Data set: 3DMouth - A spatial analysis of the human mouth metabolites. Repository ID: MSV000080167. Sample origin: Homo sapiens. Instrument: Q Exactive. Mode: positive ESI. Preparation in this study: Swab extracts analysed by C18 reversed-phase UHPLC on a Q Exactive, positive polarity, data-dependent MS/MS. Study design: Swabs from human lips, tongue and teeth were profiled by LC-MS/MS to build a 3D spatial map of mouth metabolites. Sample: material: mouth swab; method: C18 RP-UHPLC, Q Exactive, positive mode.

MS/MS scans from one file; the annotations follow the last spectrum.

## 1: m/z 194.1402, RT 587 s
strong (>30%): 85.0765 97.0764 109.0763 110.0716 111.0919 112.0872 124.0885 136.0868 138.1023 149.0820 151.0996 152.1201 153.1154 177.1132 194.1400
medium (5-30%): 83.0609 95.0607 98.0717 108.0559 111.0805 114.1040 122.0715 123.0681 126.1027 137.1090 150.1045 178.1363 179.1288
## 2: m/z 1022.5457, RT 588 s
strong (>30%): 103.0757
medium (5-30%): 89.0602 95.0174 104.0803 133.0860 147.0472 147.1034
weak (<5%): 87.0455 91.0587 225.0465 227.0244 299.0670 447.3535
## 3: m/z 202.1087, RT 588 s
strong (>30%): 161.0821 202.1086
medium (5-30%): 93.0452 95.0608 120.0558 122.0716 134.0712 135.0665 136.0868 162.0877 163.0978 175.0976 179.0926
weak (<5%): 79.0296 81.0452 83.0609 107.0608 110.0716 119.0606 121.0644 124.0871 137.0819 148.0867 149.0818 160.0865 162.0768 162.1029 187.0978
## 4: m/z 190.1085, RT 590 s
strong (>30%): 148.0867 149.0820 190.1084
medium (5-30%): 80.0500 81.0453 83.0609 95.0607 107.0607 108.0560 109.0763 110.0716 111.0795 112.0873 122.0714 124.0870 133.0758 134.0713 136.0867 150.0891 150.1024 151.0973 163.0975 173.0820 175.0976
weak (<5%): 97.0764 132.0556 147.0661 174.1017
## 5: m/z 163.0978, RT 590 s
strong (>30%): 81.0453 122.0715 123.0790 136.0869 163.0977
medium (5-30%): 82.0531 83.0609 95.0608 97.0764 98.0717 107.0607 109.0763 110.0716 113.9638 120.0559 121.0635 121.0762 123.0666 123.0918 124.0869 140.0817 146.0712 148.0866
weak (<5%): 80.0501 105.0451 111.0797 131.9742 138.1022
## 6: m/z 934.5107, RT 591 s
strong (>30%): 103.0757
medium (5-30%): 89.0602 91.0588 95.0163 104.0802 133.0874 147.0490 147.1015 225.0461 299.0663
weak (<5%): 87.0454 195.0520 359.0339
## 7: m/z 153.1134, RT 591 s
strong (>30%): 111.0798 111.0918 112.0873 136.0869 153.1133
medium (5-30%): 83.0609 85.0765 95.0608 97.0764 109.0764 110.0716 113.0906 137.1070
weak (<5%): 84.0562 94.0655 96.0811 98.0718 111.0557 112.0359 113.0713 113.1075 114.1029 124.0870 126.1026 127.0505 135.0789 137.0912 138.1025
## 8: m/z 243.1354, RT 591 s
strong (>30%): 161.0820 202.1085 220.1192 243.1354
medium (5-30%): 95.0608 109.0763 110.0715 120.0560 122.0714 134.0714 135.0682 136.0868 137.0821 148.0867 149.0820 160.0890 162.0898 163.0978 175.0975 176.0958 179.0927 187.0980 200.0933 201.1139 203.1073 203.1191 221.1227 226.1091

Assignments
1 (194.1402): Composition C9H16N5+; not identified further.
Peaks: 83.0609 C4H7N2+; 85.0765 C4H9N2+; 95.0607 C5H7N2+; 97.0764 C5H9N2+; 98.0717 C4H8N3+; 108.0559 C5H6N3+; 109.0763 C6H9N2+; 110.0716 C5H8N3+; 111.0919 C6H11N2+; 112.0872 C5H10N3+; 122.0715 C6H8N3+; 126.1027 C6H12N3+; 136.0868 C7H10N3+; 138.1023 C7H12N3+; 149.0820 C7H9N4+; 194.1400 C9H16N5+ (precursor)
2 (1022.5457): Unassigned.
3 (202.1087): Composition C10H12N5+; not identified further. Estimated probability 0.99.
Peaks: 93.0452 C5H5N2+; 95.0608 C5H7N2+; 120.0558 C6H6N3+; 122.0716 C6H8N3+; 134.0712 C7H8N3+; 135.0665 C6H7N4+; 136.0868 C7H10N3+; 161.0821 C8H9N4+; 163.0978 C8H11N4+; 175.0976 C9H11N4+; 202.1086 C10H12N5+ (precursor)
4 (190.1085): Composition C9H12N5+; not identified further. Estimated probability 0.97.
Peaks: 80.0500 C5H6N+; 81.0453 C4H5N2+; 83.0609 C4H7N2+; 95.0607 C5H7N2+; 97.0764 C5H9N2+; 107.0607 C6H7N2+; 108.0560 C5H6N3+; 109.0763 C6H9N2+; 110.0716 C5H8N3+; 112.0873 C5H10N3+; 122.0714 C6H8N3+; 124.0870 C6H10N3+; 132.0556 C7H6N3+; 133.0758 C8H9N2+; 134.0713 C7H8N3+; 136.0867 C7H10N3+; 147.0661 C7H7N4+; 148.0867 C8H10N3+; 149.0820 C7H9N4+; 150.1024 C8H12N3+; 163.0975 C8H11N4+; 173.0820 C9H9N4+; 190.1084 C9H12N5+ (precursor)
5 (163.0978): Composition C8H11N4+; not identified further.
Peaks: 81.0453 C4H5N2+; 83.0609 C4H7N2+; 95.0608 C5H7N2+; 97.0764 C5H9N2+; 98.0717 C4H8N3+; 105.0451 C6H5N2+; 107.0607 C6H7N2+; 109.0763 C6H9N2+; 110.0716 C5H8N3+; 120.0559 C6H6N3+; 121.0762 C7H9N2+; 122.0715 C6H8N3+; 123.0666 C5H7N4+; 123.0790 C6H9N3+•; 123.0918 C7H11N2+; 124.0869 C6H10N3+; 136.0869 C7H10N3+; 146.0712 C8H8N3+; 163.0977 C8H11N4+ (precursor)
6 (934.5107): Unknown.
7 (153.1134): Composition C7H13N4+; not identified further.
Peaks: 83.0609 C4H7N2+; 85.0765 C4H9N2+; 95.0608 C5H7N2+; 97.0764 C5H9N2+; 109.0764 C6H9N2+; 110.0716 C5H8N3+; 111.0918 C6H11N2+; 112.0873 C5H10N3+; 113.1075 C6H13N2+; 114.1029 C5H12N3+; 136.0869 C7H10N3+; 153.1133 C7H13N4+ (precursor)
8 (243.1354): Composition C12H15N6+; not identified further. Another ion of the same compound would help confirm this.
Peaks: 95.0608 C5H7N2+; 109.0763 C6H9N2+; 110.0715 C5H8N3+; 120.0560 C6H6N3+; 122.0714 C6H8N3+; 134.0714 C7H8N3+; 136.0868 C7H10N3+; 137.0821 C6H9N4+; 148.0867 C8H10N3+; 149.0820 C7H9N4+; 161.0820 C8H9N4+; 163.0978 C8H11N4+; 175.0975 C9H11N4+; 187.0980 C10H11N4+; 200.0933 C10H10N5+; 201.1139 C11H13N4+; 202.1085 C10H12N5+; 226.1091 C12H12N5+; 243.1354 C12H15N6+ (precursor)
